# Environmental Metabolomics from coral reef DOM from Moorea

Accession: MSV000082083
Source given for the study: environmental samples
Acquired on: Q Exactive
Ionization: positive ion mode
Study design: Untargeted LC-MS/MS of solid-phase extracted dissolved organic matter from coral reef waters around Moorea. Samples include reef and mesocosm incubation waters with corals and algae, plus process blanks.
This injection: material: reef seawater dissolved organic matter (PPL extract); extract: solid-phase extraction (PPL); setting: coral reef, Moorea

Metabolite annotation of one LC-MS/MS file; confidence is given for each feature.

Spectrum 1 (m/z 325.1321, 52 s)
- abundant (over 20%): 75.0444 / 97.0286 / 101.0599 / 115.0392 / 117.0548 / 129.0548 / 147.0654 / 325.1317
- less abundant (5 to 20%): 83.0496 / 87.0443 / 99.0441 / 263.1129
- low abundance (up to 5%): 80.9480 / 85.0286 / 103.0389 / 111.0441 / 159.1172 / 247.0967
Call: Formula only (level 4): C13H24O7S, [M+H]+.
Assigned peaks: 75.0444 C3H7O2+ | 83.0496 C5H7O+ | 87.0443 C4H7O2+ | 97.0286 C5H5O2+ | 99.0441 C5H7O2+ | 101.0599 C5H9O2+ | 115.0392 C5H7O3+ | 117.0548 C5H9O3+ | 129.0548 C6H9O3+ | 147.0654 C6H11O4+ | 263.1129 C11H19O7+ (C2H6S lost) | 325.1317 precursor

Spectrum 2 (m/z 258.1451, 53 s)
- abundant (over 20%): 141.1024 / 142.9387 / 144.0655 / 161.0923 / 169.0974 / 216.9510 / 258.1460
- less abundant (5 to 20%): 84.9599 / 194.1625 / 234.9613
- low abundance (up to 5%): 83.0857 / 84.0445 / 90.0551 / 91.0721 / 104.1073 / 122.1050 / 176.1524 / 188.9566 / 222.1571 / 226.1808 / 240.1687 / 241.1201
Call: Likely formula C11H19N3O4 ([M+H]+, ion C11H20N3O4+).
Assigned peaks: 141.1024 C7H13N2O+ | 144.0655 C6H10NO3+ | 161.0923 C6H13N2O3+ (C5H7NO lost) | 169.0974 C8H13N2O2+ (C3H7NO2 lost) | 258.1460 precursor

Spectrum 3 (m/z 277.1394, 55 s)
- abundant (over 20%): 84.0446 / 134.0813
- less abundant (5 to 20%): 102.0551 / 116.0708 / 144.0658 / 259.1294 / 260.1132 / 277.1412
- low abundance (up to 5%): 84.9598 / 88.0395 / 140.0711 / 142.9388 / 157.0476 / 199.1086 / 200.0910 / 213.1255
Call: Likely formula C11H20N2O6 ([M+H]+, ion C11H21N2O6+).
Assigned peaks: 84.0446 C4H6NO+ | 88.0395 C3H6NO2+ | 102.0551 C4H8NO2+ | 116.0708 C5H10NO2+ | 134.0813 C5H12NO3+ | 144.0658 C6H10NO3+ | 200.0910 C9H14NO4+ (C2H7NO2 lost) | 259.1294 C11H19N2O5+ (H2O lost) | 260.1132 C11H18NO6+ (NH3 lost) | 277.1412 precursor

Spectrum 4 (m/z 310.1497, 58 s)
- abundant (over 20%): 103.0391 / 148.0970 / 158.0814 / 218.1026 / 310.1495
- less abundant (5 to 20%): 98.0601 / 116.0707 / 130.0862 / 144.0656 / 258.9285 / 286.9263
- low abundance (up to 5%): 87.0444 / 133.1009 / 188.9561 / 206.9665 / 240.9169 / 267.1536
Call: The ion is C12H24NO8+.
Assigned peaks: 98.0601 C5H8NO+ | 103.0391 C4H7O3+ | 116.0707 C5H10NO2+ | 130.0862 C6H12NO2+ | 144.0656 C6H10NO3+ | 148.0970 C6H14NO3+ | 158.0814 C7H12NO3+ | 218.1026 C9H16NO5+ (C3H8O3 lost) | 310.1495 precursor

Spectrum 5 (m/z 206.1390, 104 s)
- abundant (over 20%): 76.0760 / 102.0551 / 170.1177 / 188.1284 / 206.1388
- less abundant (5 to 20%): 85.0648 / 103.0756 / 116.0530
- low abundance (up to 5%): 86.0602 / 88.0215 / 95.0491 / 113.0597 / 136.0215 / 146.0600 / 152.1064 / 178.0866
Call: Neutral formula C9H19NO4 ([M+H]+); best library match Dexpanthenol, SMILES CC(C)(CO)C(O)C(=O)NCCCO.
Assigned peaks: 76.0760 C3H10NO+ | 85.0648 C5H9O+ | 86.0602 C4H8NO+ | 95.0491 C6H7O+ | 102.0551 C4H8NO2+ (*C(=O)NCCCO) | 103.0756 C5H11O2+ (*C(O)C(C)(C)CO) | 113.0597 C6H9O2+ (C3H11NO2 lost) | 152.1064 C9H14NO+ (3 H2O lost) | 170.1177 C9H16NO2+ (2 H2O lost) | 188.1284 C9H18NO3+ (H2O lost) | 206.1388 precursor

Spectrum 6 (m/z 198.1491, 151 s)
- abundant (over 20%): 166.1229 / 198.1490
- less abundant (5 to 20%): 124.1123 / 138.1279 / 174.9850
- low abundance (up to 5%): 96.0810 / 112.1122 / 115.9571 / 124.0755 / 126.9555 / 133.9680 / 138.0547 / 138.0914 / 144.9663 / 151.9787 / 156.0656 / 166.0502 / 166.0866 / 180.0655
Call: The ion is C11H20NO2+.
Assigned peaks: 124.0755 C7H10NO+ (C4H10O lost) | 124.1123 C8H14N+ (C3H6O2 lost) | 138.1279 C9H16N+ (C2H4O2 lost) | 166.1229 C10H16NO+ (CH4O lost) | 198.1490 precursor

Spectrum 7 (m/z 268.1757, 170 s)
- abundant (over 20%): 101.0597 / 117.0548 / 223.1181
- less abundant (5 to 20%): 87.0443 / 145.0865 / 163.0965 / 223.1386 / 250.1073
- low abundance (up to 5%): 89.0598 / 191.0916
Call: The ion is C11H26NO6+.
Assigned peaks: 87.0443 C4H7O2+ | 89.0598 C4H9O2+ | 101.0597 C5H9O2+ | 117.0548 C5H9O3+ | 145.0865 C7H13O3+ | 163.0965 C7H15O4+ | 223.1181 C9H19O6+ (C2H7N lost)

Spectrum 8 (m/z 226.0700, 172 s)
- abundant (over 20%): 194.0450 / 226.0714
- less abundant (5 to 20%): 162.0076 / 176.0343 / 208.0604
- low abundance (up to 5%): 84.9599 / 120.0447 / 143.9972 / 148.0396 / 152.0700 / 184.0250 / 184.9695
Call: Likely formula C10H11NO5 ([M+H]+, ion C10H12NO5+).
Assigned peaks: 120.0447 C7H6NO+ | 176.0343 C9H6NO3+ (CH6O2 lost) | 184.0250 C7H6NO5+ (C3H6 lost) | 194.0450 C9H8NO4+ (CH4O lost) | 208.0604 C10H10NO4+ (H2O lost) | 226.0714 precursor

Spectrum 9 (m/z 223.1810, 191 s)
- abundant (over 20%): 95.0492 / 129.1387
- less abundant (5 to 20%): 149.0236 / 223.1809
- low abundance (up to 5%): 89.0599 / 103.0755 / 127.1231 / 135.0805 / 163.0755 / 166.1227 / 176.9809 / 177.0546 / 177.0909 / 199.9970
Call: Likely formula C13H22N2O ([M+H]+, ion C13H23N2O+).
Candidates for C13H22N2O [M+H]+, with the chance of each: Nigragillin, CC=CC=CC(=O)N1CC(C)N(C)CC1C 0.28 | 1-(2,4,6-trimethylpiperazin-1-yl)hexa-2,4-dien-1-one, CC=CC=CC(=O)N1C(C)CN(C)CC1C 0.10 | not listed 0.62
Assigned peaks: 95.0492 C6H7O+ | 129.1387 C7H17N2+ (C6H6O lost) | 223.1809 precursor

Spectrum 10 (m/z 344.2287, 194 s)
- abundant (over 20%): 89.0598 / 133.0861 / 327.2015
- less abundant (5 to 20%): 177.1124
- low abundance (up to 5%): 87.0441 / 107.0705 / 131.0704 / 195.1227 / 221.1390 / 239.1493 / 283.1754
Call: heptaethylene glycol, OCCOCCOCCOCCOCCOCCOCCO; C14H30O8, [M+NH4]+. No standard was run.
Candidates for C14H30O8 [M+NH4]+, with the chance of each: heptaethylene glycol, OCCOCCOCCOCCOCCOCCOCCO 0.96 | not listed 0.04
Assigned peaks: 89.0598 C4H9O2+ (*CCOCCO) | 133.0861 C6H13O3+ (*CCOCCOCCO) | 177.1124 C8H17O4+ (*CCOCCOCCOCCO) | 327.2015 C14H31O8+ (NH3 lost)

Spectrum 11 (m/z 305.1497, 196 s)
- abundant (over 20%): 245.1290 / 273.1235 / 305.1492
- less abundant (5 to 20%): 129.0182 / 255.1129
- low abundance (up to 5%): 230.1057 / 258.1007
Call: Likely formula C16H20N2O4 ([M+H]+, ion C16H21N2O4+).
Candidates for C16H20N2O4 [M+H]+, with the chance of each: Tomaymycin, CC=C1CC2C(OC)Nc3cc(O)c(OC)cc3C(=O)N2C1 0.39 | not listed 0.61
Assigned peaks: 129.0182 C5H5O4+ | 245.1290 C14H17N2O2+ (C2H4O2 lost) | 255.1129 C15H15N2O2+ (CH6O2 lost) | 273.1235 C15H17N2O3+ (CH4O lost) | 305.1492 precursor

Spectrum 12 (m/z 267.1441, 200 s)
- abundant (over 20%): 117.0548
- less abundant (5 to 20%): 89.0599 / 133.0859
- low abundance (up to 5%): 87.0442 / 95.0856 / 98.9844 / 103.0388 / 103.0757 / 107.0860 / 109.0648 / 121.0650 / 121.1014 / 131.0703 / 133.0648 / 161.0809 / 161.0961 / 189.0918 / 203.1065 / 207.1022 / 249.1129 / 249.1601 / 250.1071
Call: Likely formula C11H22O7 ([M+H]+, ion C11H23O7+). Likely class: Carboxylic acids and derivatives.
Candidates for C11H22O7 [M+H]+, with the chance of each: COC(=O)COCCOCCOCCOCCO 0.37 | not listed 0.63
Assigned peaks: 89.0599 C4H9O2+ | 117.0548 C5H9O3+ | 133.0859 C6H13O3+

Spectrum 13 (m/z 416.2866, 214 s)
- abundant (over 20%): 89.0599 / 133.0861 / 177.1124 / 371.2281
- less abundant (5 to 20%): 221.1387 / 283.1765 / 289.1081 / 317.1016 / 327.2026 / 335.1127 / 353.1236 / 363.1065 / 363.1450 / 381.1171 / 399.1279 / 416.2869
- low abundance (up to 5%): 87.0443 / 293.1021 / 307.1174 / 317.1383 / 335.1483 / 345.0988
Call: Likely formula C18H38O9 ([M+NH4]+, ion C18H42NO9+).
Assigned peaks: 87.0443 C4H7O2+ | 89.0599 C4H9O2+ | 133.0861 C6H13O3+ | 177.1124 C8H17O4+ | 221.1387 C10H21O5+ | 283.1765 C12H27O7+ | 327.2026 C14H31O8+ (C4H11NO lost) | 371.2281 C16H35O9+ (C2H7N lost) | 416.2869 precursor

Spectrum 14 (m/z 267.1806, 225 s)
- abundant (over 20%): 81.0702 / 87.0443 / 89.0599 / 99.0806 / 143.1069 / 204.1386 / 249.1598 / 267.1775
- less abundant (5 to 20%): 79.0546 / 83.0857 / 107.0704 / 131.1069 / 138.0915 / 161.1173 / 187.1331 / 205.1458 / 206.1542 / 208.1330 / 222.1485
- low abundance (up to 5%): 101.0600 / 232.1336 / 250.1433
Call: Likely formula C12H26O6 ([M+H]+, ion C12H27O6+).
Assigned peaks: 79.0546 C6H7+ | 81.0702 C6H9+ | 83.0857 C6H11+ | 87.0443 C4H7O2+ | 89.0599 C4H9O2+ | 99.0806 C6H11O+ | 107.0704 C4H11O3+ | 131.1069 C7H15O2+ | 143.1069 C8H15O2+ | 161.1173 C8H17O3+ | 187.1331 C10H19O3+ (C2H8O3 lost) | 267.1775 precursor

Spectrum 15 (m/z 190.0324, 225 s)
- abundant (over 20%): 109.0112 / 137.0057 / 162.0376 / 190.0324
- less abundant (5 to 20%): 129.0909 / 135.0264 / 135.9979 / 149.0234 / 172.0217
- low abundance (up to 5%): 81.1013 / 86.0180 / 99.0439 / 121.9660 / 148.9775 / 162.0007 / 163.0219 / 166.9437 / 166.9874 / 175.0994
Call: The ion is C10H8NOS+.
Assigned peaks: 109.0112 C6H5S+ (C4H3NO lost) | 135.0264 C8H7S+ (C2HNO lost) | 137.0057 C7H5OS+ (C3H3N lost) | 162.0376 C9H8NS+ (CO lost) | 172.0217 C10H6NS+ (H2O lost) | 190.0324 precursor

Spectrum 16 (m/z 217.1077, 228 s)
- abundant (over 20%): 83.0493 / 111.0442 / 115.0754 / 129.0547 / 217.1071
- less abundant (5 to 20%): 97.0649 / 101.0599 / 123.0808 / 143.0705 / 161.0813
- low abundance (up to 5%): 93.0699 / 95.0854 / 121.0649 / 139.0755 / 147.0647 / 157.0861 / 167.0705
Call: The ion is C10H17O5+.
Assigned peaks: 83.0493 C5H7O+ | 97.0649 C6H9O+ | 101.0599 C5H9O2+ | 111.0442 C6H7O2+ | 115.0754 C6H11O2+ | 123.0808 C8H11O+ (C2H6O4 lost) | 129.0547 C6H9O3+ (C4H8O2 lost) | 143.0705 C7H11O3+ (C3H6O2 lost) | 147.0647 C6H11O4+ (C4H6O lost) | 161.0813 C7H13O4+ (C3H4O lost) | 217.1071 precursor

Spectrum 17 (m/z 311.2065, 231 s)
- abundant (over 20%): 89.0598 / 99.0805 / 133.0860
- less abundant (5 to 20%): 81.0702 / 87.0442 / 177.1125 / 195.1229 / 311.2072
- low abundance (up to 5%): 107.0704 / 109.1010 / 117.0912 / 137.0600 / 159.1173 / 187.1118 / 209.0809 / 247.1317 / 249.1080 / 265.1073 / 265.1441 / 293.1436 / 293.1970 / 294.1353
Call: Likely formula C14H30O7 ([M+H]+, ion C14H31O7+). Likely class: Organooxygen compounds.
Candidates for C14H30O7 [M+H]+, with the chance of each: CCC(CO)(CO)COCCOCCOCCOCCO 0.49 | not listed 0.51
Assigned peaks: 81.0702 C6H9+ | 87.0442 C4H7O2+ | 89.0598 C4H9O2+ | 99.0805 C6H11O+ | 107.0704 C4H11O3+ | 133.0860 C6H13O3+ | 177.1125 C8H17O4+ | 195.1229 C8H19O5+ | 311.2072 precursor

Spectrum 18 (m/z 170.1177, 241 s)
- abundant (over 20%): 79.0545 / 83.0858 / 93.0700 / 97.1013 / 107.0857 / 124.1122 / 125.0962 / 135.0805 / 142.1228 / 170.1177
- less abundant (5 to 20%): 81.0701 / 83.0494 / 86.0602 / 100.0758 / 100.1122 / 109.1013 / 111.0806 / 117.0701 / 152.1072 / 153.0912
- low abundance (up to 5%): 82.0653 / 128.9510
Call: The ion is C9H16NO2+.
Assigned peaks: 79.0545 C6H7+ (C3H9NO2 lost) | 81.0701 C6H9+ (C3H7NO2 lost) | 83.0494 C5H7O+ (C4H9NO lost) | 83.0858 C6H11+ (C3H5NO2 lost) | 86.0602 C4H8NO+ (C5H8O lost) | 93.0700 C7H9+ (C2H7NO2 lost) | 97.1013 C7H13+ (C2H3NO2 lost) | 100.0758 C5H10NO+ (C4H6O lost) | 100.1122 C6H14N+ (C3H2O2 lost) | 107.0857 C8H11+ (CH5NO2 lost) | 109.1013 C8H13+ (CH3NO2 lost) | 111.0806 C7H11O+ (C2H5NO lost) | 117.0701 C9H9+ (2 H2O + NH3 lost) | 124.1122 C8H14N+ (CH2O2 lost) | 125.0962 C8H13O+ (CH3NO lost) | 135.0805 C9H11O+ (H2O + NH3 lost) | 142.1228 C8H16NO+ (CO lost) | 152.1072 C9H14NO+ (H2O lost) | 153.0912 C9H13O2+ (NH3 lost) | 170.1177 precursor

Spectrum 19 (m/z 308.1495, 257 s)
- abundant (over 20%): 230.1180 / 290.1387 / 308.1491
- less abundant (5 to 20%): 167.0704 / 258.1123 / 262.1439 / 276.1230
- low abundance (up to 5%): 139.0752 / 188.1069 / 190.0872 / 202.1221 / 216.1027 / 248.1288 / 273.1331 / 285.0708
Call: Likely formula C16H21NO5 ([M+H]+, ion C16H22NO5+).
Assigned peaks: 139.0752 C8H11O2+ | 167.0704 C9H11O3+ | 230.1180 C14H16NO2+ (C2H6O3 lost) | 258.1123 C15H16NO3+ (CH6O2 lost) | 262.1439 C15H20NO3+ (CH2O2 lost) | 276.1230 C15H18NO4+ (CH4O lost) | 290.1387 C16H20NO4+ (H2O lost) | 308.1491 precursor

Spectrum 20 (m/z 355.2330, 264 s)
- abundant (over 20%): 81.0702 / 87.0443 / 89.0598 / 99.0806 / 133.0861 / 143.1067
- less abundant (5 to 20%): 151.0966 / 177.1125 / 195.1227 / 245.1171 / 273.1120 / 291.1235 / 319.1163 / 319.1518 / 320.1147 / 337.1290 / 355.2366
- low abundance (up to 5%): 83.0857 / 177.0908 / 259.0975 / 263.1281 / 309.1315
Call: Likely formula C16H34O8 ([M+H]+, ion C16H35O8+).
Assigned peaks: 81.0702 C6H9+ | 83.0857 C6H11+ | 87.0443 C4H7O2+ | 89.0598 C4H9O2+ | 99.0806 C6H11O+ | 133.0861 C6H13O3+ | 143.1067 C8H15O2+ | 151.0966 C6H15O4+ | 177.0908 C11H13O2+ | 177.1125 C8H17O4+ | 195.1227 C8H19O5+ | 355.2366 precursor
